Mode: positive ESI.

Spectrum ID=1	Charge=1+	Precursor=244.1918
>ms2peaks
236.120 <8%>
226.179 <100%> "C13H24NO2+ (loss of H2O)"
199.194 <15%>
180.175 <21%>
163.148 <12%> "C12H19+ (loss of CH7NO3)"
105.066 <7%>
97.101 <8%> "C7H13+ (loss of C6H13NO3)"
93.068 <7%>
83.080 <11%>
81.070 <8%> "C6H9+ (loss of C7H17NO3)"
END
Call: Ion C13H26NO3+, likely [M+H]+ of C13H25NO3; structure open. Confidence 0.90. Eluted at 4.0 min.
Structure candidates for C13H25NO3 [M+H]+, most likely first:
  N-Undecanoylglycine, CCCCCCCCCCC(=O)NCC(=O)O, p=37%
  something else, p=63%

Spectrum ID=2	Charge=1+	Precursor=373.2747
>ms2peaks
373.272 <30%> "precursor"
371.256 <12%>
355.266 <63%>
337.248 <41%>
319.245 <12%>
309.258 <100%> "C23H33+ (loss of CH2O2 + H2O)"
255.215 <13%>
199.149 <21%> "C15H19+ (loss of C9H18O3)"
183.117 <12%> "C14H15+ (loss of C10H22O3)"
145.101 <19%> "C11H13+"
END
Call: Ion formula C24H37O3+; adduct and structure open. Likely class: Steroids and steroid derivatives. Confidence 0.95. Eluted at 5.0 min.

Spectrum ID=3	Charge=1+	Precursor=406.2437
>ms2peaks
330.194 <12%>
329.197 <56%> "C17H29O6+ (loss of C2H7NO2)"
328.220 <8%>
327.218 <13%>
269.174 <13%> "C15H25O4+ (loss of C4H11NO4)"
267.194 <12%> "C16H27O3+ (loss of C3H9NO5)"
150.136 <13%>
149.133 <100%> "C11H17+"
107.088 <15%>
93.072 <11%>
END
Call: Ion C19H36NO8+, likely [M+NH4]+ of C19H32O8; structure open. Confidence 0.94. Eluted at 5.2 min.

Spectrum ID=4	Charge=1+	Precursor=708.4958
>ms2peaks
708.495 <100%> "precursor"
705.594 <2%>
705.555 <3%>
705.447 <2%>
264.241 <1%>
255.232 <1%> "C16H31O2+"
184.074 <5%> "C5H15NO4P+"
END
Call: Level 3: PC O-32:6 | C40H70NO7P | [M+H]+. Eluted at 6.9 min.

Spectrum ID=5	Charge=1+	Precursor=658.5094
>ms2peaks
658.510 <100%> "precursor"
642.486 <8%>
641.482 <21%> "C33H69O11+ (loss of NH3)"
315.288 <2%> "C19H39O3+"
271.265 <2%>
221.139 <3%> "C10H21O5+"
183.213 <2%>
177.114 <6%> "C11H15NO+•"
133.087 <16%>
89.060 <13%> "C4H9O2+"
END
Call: Ion formula C33H72NO11+; adduct and structure open. Likely class: Organooxygen compounds. Confidence 0.99. Eluted at 6.9 min.

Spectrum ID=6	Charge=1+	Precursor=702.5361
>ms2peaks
702.536 <100%> "precursor"
686.506 <5%>
685.505 <12%> "C35H73O12+ (loss of NH3)"
271.263 <3%> "C17H35O2+"
184.074 <4%> "C9H12O4+•"
177.113 <13%> "C8H17O4+"
133.086 <22%>
89.060 <24%> "C4H9O2+"
87.044 <4%> "C4H7O2+"
85.102 <4%>
END
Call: Ion formula C35H76NO12+; adduct and structure open. Likely class: Organooxygen compounds. Confidence 0.98. Eluted at 6.9 min.

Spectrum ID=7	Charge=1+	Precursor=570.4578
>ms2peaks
570.458 <100%> "precursor"
554.440 <12%>
553.431 <52%> "C29H61O9+ (loss of NH3)"
371.231 <11%>
271.265 <6%>
177.114 <14%> "C11H15NO+•"
133.086 <19%>
117.091 <5%> "C6H13O2+"
89.060 <23%> "C4H9O2+"
85.104 <7%>
END
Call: Ion formula C29H64NO9+; adduct and structure open. Confidence 0.97. Eluted at 6.9 min.

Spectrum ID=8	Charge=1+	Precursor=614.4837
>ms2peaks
614.485 <100%> "precursor"
598.460 <8%>
597.457 <29%> "C31H65O10+ (loss of NH3)"
415.254 <4%> "C18H39O10+ (loss of C13H29N)"
271.260 <3%>
221.139 <2%> "C10H21O5+"
177.114 <6%> "C11H15NO+•"
133.087 <15%>
89.060 <13%> "C4H9O2+"
85.102 <2%> "C6H13+"
END
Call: Ion formula C31H68NO10+; adduct and structure open. Confidence 0.98. Eluted at 6.9 min.

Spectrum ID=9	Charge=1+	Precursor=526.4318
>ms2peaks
526.432 <96%> "precursor"
511.411 <6%>
510.408 <27%>
509.405 <100%> "C27H57O8+ (loss of NH3)"
327.201 <14%> "C14H31O8+ (loss of C13H29N)"
315.288 <8%>
271.263 <8%> "C17H35O2+"
177.113 <15%>
133.087 <20%>
89.060 <26%>
END
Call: Ion C27H60NO8+, likely [M+NH4]+ of C27H56O8; structure open. Likely class: Organooxygen compounds. Confidence 0.91. Eluted at 6.9 min.
Structure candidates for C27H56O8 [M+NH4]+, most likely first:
  CCCCCCCCCCCCCOCCOCCOCCOCCOCCOCCOCCO, p=23%
  CC(C)CCCCCCCCCCOCCOCCOCCOCCOCCOCCOCCO, p=16%
  something else, p=61%

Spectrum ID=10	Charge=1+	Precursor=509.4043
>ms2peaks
509.404 <43%> "precursor"
369.351 <15%>
327.201 <13%> "C14H31O8+ (loss of C13H26)"
271.263 <14%> "C17H35O2+"
256.239 <13%>
255.232 <100%> "C16H31O2+"
177.115 <19%>
142.027 <21%>
133.086 <38%>
89.061 <27%>
END
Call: Ion C27H57O8+, likely [M+H]+ of C27H56O8; structure open. Confidence 0.90. Eluted at 6.9 min.
Structure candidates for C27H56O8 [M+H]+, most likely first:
  CCCCCCCCCCCCCOCCOCCOCCOCCOCCOCCOCCO, p=20%
  CC(C)CCCCCCCCCCOCCOCCOCCOCCOCCOCCOCCO, p=5%
  something else, p=75%

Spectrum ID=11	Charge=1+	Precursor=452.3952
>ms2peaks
452.398 <8%> "precursor"
436.372 <35%>
435.367 <100%> "C24H51O6+ (loss of NH3)"
285.272 <6%>
239.151 <21%>
197.227 <5%> "C14H29+"
133.086 <36%>
113.132 <5%> "C8H17+"
98.984 <9%>
89.061 <17%>
END
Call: Ion formula C24H54NO6+; adduct and structure open. This ion alone may not settle the call. Confidence 0.90. Eluted at 7.3 min.

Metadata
Source: Homo sapiens
Acquired on: maXis impact HD
Material: stool (fecal swab)
Extract: 90% ethanol-water
Method: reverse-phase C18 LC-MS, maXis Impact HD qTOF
Dataset: American Gut Phase 1 - Metabolomics
MassIVE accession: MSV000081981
